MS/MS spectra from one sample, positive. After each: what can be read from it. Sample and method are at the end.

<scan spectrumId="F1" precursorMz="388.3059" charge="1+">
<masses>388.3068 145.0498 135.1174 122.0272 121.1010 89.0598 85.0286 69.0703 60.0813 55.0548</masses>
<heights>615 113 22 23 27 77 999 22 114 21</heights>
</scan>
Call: Fragments are those of a acylcarnitine. Mass fits CAR 14:0;O, C21H41NO5, as [M+H]+. Observed at 4.7 min.
Peak assignments: m/z 60.0813 C3H10N+ | m/z 85.0286 C4H5O2+ | m/z 145.0498 C6H9O4+ | m/z 388.3068 C21H42NO5+ precursor

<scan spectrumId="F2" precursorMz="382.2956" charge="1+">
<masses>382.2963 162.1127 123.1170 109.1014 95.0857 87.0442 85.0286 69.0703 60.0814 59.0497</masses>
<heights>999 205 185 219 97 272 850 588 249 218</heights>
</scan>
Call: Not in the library, but it fragments like CAR 18:2 offset by -42.0470 = -C3H6. Formula C22H39NO4, [M+H]+. Treat the relationship as a lead only. Observed at 4.8 min.
Peak assignments: m/z 60.0814 C3H10N+ | m/z 69.0703 C5H9+ | m/z 85.0286 C4H5O2+ | m/z 95.0857 C7H11+ | m/z 109.1014 C8H13+ | m/z 123.1170 C9H15+ | m/z 382.2963 C22H40NO4+ precursor

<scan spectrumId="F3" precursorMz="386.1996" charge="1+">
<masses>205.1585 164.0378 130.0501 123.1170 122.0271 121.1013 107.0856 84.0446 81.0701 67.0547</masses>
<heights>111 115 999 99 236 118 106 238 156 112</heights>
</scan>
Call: C19H32NO5S+; most likely C19H31NO5S as [M+H]+. No structure assigned. Likely class: Carboxylic acids and derivatives. Observed at 4.8 min.
Peak assignments: m/z 67.0547 C5H7+ | m/z 81.0701 C6H9+ | m/z 84.0446 C4H6NO+ | m/z 107.0856 C8H11+ | m/z 121.1013 C9H13+ | m/z 122.0271 C3H8NO2S+ | m/z 123.1170 C9H15+ | m/z 130.0501 C5H8NO3+ | m/z 164.0378 C5H10NO3S+ | m/z 205.1585 C14H21O+ loss of C5H11NO4S

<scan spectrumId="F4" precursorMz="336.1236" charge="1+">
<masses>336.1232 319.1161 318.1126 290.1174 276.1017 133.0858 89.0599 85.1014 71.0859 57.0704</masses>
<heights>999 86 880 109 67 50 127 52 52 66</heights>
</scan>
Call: Composition C20H18NO4+; not identified further. Observed at 5.1 min.
Peak assignments: m/z 57.0704 C4H9+ | m/z 276.1017 C18H14NO2+ loss of C2H4O2 | m/z 290.1174 C19H16NO2+ loss of CH2O2 | m/z 318.1126 C20H16NO3+ loss of H2O | m/z 336.1232 C20H18NO4+ precursor

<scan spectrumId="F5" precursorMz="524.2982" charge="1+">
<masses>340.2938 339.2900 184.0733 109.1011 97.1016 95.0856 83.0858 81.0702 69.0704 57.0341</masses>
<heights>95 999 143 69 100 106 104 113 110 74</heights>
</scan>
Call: Lipid LPS 18:1 (C24H46NO9P, [M+H]+); chains and positions are not fixed. Observed at 5.1 min.
Peak assignments: m/z 57.0341 C3H5O+ | m/z 69.0704 C5H9+ | m/z 81.0702 C6H9+ | m/z 83.0858 C6H11+ | m/z 95.0856 C7H11+ | m/z 97.1016 C7H13+ | m/z 109.1011 C8H13+ | m/z 184.0733 C5H15NO4P+ | m/z 339.2900 C21H39O3+ loss of C3H8NO6P

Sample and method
Organism: Homo sapiens
Acquired on: Q Exactive
Material: urine
Method: C18 positive ESI, Q Exactive
Clinical group: healthy
Extract: methanol
Title: Amerindians UrbanizationGradient
Keywords: feces, urine, skin, urban
